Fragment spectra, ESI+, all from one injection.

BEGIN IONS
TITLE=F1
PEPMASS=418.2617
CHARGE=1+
179.1429 813 C12H19O+
167.0703 156 C9H11O3+
161.1324 999 C12H17+
137.1324 192 C10H17+
135.1166 191 C10H15+
133.1010 225 C10H13+
122.0269 734 C3H8NO2S+
121.1011 136 C9H13+
119.0855 338 C9H11+
105.0699 215 C8H9+
95.0855 701 C7H11+
93.0699 143 C7H9+
83.0855 177 C6H11+
81.0700 450 C6H9+
END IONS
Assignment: Likely formula C21H39NO5S ([M+H]+, ion C21H40NO5S+). Estimated probability 0.96. tR 9.7 min.

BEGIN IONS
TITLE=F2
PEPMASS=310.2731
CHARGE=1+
310.2752 602 C19H36NO2+ precursor
292.2630 999 C19H34NO+ (H2O lost)
274.2527 82 C19H32N+ (2 H2O lost)
177.0547 225
145.0282 134
124.0757 94 C7H10NO+
121.1012 46 C9H13+
95.0855 101 C7H11+
94.0652 46 C6H8N+
93.0698 146 C7H9+
91.0543 48 C7H7+
81.0701 149 C6H9+
79.0545 107 C6H7+
74.0602 92 C3H8NO+
END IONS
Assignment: Composition C19H36NO2+; not identified further. Estimated probability 1.00. tR 9.8 min.

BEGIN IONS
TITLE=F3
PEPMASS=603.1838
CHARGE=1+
603.1841 936 C31H32NaO11+ precursor
573.1724 54 C30H30NaO10+ (CH2O lost)
572.1648 17
409.1255 82 C21H22NaO7+
408.1183 999 C21H21NaO7+•
393.0951 173
390.1086 30
378.1053 32
375.0845 22
371.1103 23
218.0556 23
201.0523 51 C10H10NaO3+
189.0521 24
187.0361 18
END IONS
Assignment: Likely formula C31H32O11 ([M+Na]+, ion C31H32NaO11+). Class: 2-arylbenzofuran flavonoids. Estimated probability 0.99. tR 9.8 min.
Possible structures for C31H32O11 [M+Na]+ (probability): 16% COc1cc(C(=O)C(CO)Oc2c(OC)cc(C3Oc4c(OC)cc(C=CC=O)cc4C3CO)cc2OC)ccc1O (in silico); 84% none of these

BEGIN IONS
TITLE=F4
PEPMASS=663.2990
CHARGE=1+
663.2997 999 C32H48NaO13+ precursor
347.0952 480 C12H20NaO10+
339.1931 117 C20H28NaO3+
259.0796 29 C9H16NaO7+
203.0527 24 C6H12NaO6+
85.0285 7
END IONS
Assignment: Likely formula C32H48O13 ([M+Na]+, ion C32H48NaO13+). Class: Prenol lipids. Estimated probability 0.99. tR 9.8 min.

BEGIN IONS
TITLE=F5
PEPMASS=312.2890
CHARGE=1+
294.2786 999 C19H36NO+ (H2O lost)
276.2683 60 C19H34N+ (2 H2O lost)
264.2682 83 C18H34N+ (CH4O2 lost)
121.1011 44 C9H13+
109.1012 55 C8H13+
107.0856 39 C8H11+
95.0855 132 C7H11+
94.0651 38 C6H8N+
93.0699 73 C7H9+
91.0542 67 C7H7+
83.0856 76 C6H11+
82.0652 65 C5H8N+
81.0700 138 C6H9+
79.0544 92 C6H7+
END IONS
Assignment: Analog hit: SPB 17:1;O2 | [M+H]+ | delta +26.0157 | +C2H2. Likely C19H37NO2, observed as [M+H]+. Probably C2H2 more (two carbons and a double bond); the site is not known. The link is tentative. tR 10.0 min.

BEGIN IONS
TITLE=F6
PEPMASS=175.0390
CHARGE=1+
175.0391 217 C10H7O3+ precursor
157.0647 40
157.0399 50
151.9383 120
150.0249 60
147.0441 375 C9H7O2+ (CO lost)
133.1014 57
131.0856 92
119.0857 81
119.0491 691 C8H7O+ (C2O2 lost)
105.0699 47
92.8994 42
91.0542 999 C7H7+ (C3O3 lost)
89.0386 59 C7H5+ (C3H2O3 lost)
END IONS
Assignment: Composition C10H7O3+; not identified further. May be an in-source fragment. Estimated probability 1.00. tR 10.2 min.

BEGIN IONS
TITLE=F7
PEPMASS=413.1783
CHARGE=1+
413.1776 999 C18H30NaO9+ precursor
309.1301 267 C14H22NaO6+
299.1096 116 C12H20NaO7+
223.0944 310 C10H16NaO4+
213.0730 164 C8H14NaO5+
209.0784 14 C9H14NaO4+
195.0620 38 C8H12NaO4+
123.0804 14 C8H11O+
123.0414 36 C5H8NaO2+
121.1016 12
109.1008 14 C8H13+
95.0855 21 C7H11+
93.0699 12
81.0699 34 C6H9+
END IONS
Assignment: Likely formula C18H30O9 ([M+Na]+, ion C18H30NaO9+). Class: Carboxylic acids and derivatives. Estimated probability 0.97. tR 10.3 min.
Possible structures for C18H30O9 [M+Na]+ (probability): 16% CCOC(=O)CC(C)OC(=O)CC(C)OC(=O)CC(C)OC(=O)CC(C)O (in silico); 84% none of these

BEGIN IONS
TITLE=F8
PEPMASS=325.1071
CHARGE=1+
325.1077 493 C19H17O5+ precursor
307.0958 999 C19H15O4+ (H2O lost)
293.0804 604 C18H13O4+ (CH4O lost)
292.0725 429 C18H12O4+•
278.0562 188 C17H10O4+•
265.0854 537 C17H13O3+ (C2H4O2 lost)
264.0781 150 C17H12O3+•
250.0622 329 C16H10O3+•
237.0909 199 C16H13O2+ (C3H4O3 lost)
233.0600 383 C16H9O2+ (C3H8O3 lost)
222.0679 172 C15H10O2+•
205.0649 310 C15H9O+
201.0546 380 C12H9O3+
137.0595 150 C8H9O2+
END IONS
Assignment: Composition C19H17O5+; not identified further. Estimated probability 1.00. tR 10.4 min.

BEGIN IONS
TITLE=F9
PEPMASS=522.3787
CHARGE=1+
522.3790 999 C30H52NO6+ precursor
337.2734 198 C21H37O3+
289.0530 48
236.1493 134 C10H22NO5+
144.1024 82 C7H14NO2+
119.0855 30 C9H11+
109.1010 30 C8H13+
100.1121 102 C6H14N+
95.0855 67 C7H11+
93.0698 44 C7H9+
91.0544 51 C7H7+
88.0393 47 C3H6NO2+
81.0702 67 C6H9+
79.0543 46 C6H7+
END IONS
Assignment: lyso-DGTS or lyso-DGTA betaine lipid; LDGTS 20:4; C30H51NO6; [M+H]+. tR 10.6 min.

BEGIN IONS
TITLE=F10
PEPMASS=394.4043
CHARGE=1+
394.4043 580 C26H52NO+ precursor
123.1168 31
118.1226 999 C6H16NO+
116.1068 23
111.1167 87 C8H15+
109.1013 55 C8H13+
100.1121 278 C6H14N+
97.1012 159 C7H13+
95.0856 108 C7H11+
83.0857 185 C6H11+
81.0701 102 C6H9+
END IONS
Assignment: Best ion formula, uncertain: C26H52NO+. Estimated probability 0.72. tR 11.3 min.

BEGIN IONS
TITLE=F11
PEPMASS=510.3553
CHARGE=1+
449.3034 26
369.3366 999 C23H45O3+
338.3411 135 C22H44NO+
198.0528 21
155.0110 46 C3H8O5P+
123.1174 20
109.1012 48 C8H13+
98.9842 28
95.0858 73 C7H11+
86.0968 24
85.1014 58 C6H13+
83.0858 23
81.0702 78 C6H9+
71.0859 102 C5H11+
END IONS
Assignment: Fragments are those of a lysophosphatidylethanolamine. Mass fits LPE 20:0, C25H52NO7P, as [M+H]+. tR 11.9 min.

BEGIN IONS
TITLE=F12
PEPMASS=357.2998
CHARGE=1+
339.2893 457 C21H39O3+ (H2O lost)
265.2521 626 C18H33O+ (C3H8O3 lost)
247.2418 782 C18H31+
149.1324 378 C11H17+
135.1168 728 C10H15+
121.1011 999 C9H13+
109.1011 487 C8H13+
107.0855 409 C8H11+
97.1012 344 C7H13+
95.0855 968 C7H11+
93.0699 565 C7H9+
83.0856 549 C6H11+
81.0700 753 C6H9+
79.0543 305
END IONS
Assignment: Lipid MG 18:1 (C21H40O4, [M+H]+), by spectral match. (monoacylglycerol). tR 12.2 min.

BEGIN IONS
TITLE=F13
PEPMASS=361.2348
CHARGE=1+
361.2349 999 C20H34NaO4+ precursor
343.2249 587 C20H32NaO3+ (H2O lost)
223.1305 100 C11H20NaO3+
135.0801 79 C9H11O+
123.1172 30 C9H15+
123.0804 61 C8H11O+
121.1011 72 C9H13+
111.0807 25 C7H11O+
109.1010 103 C8H13+
109.0651 29 C7H9O+
107.0854 62 C8H11+
95.0854 88 C7H11+
95.0493 26 C6H7O+
81.0699 81 C6H9+
END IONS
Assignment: Likely formula C20H34O4 ([M+Na]+, ion C20H34NaO4+). Estimated probability 0.92. tR 13.5 min.

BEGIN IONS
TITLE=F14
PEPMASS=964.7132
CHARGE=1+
786.1558 48
736.2904 45
476.2558 44
447.3462 49 C28H47O4+
228.2018 39
177.1122 207 C8H17O4+
156.1931 38
133.0860 467 C6H13O3+
117.0911 76 C6H13O2+
89.0598 999 C4H9O2+
87.0441 85 C4H7O2+
85.1013 98 C6H13+
73.0651 77 C4H9O+
71.0859 171 C5H11+
END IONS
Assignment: Likely formula C48H98O17 ([M+NH4]+, ion C48H102NO17+). Estimated probability 0.93. tR 15.1 min.
Possible structures for C48H98O17 [M+NH4]+ (probability): 30% CCCCCCCCCCCCCCCCOCCOCCOCCOCCOCCOCCOCCOCCOCCOCCOCCOCCOCCOCCOCCOCCO; 70% none of these

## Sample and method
Organism or sample type: Solanum lycopersicum
Instrument: Q Exactive
Study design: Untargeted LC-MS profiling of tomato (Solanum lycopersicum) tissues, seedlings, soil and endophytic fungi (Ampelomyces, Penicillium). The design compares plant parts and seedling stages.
This injection: material: Seedling; time: 3 days post planting; extract: methanol-water (1:1); method: Scherzo column, positive ESI, Q Exactive
Dataset: Tomato Endophyte Positive Mode
MassIVE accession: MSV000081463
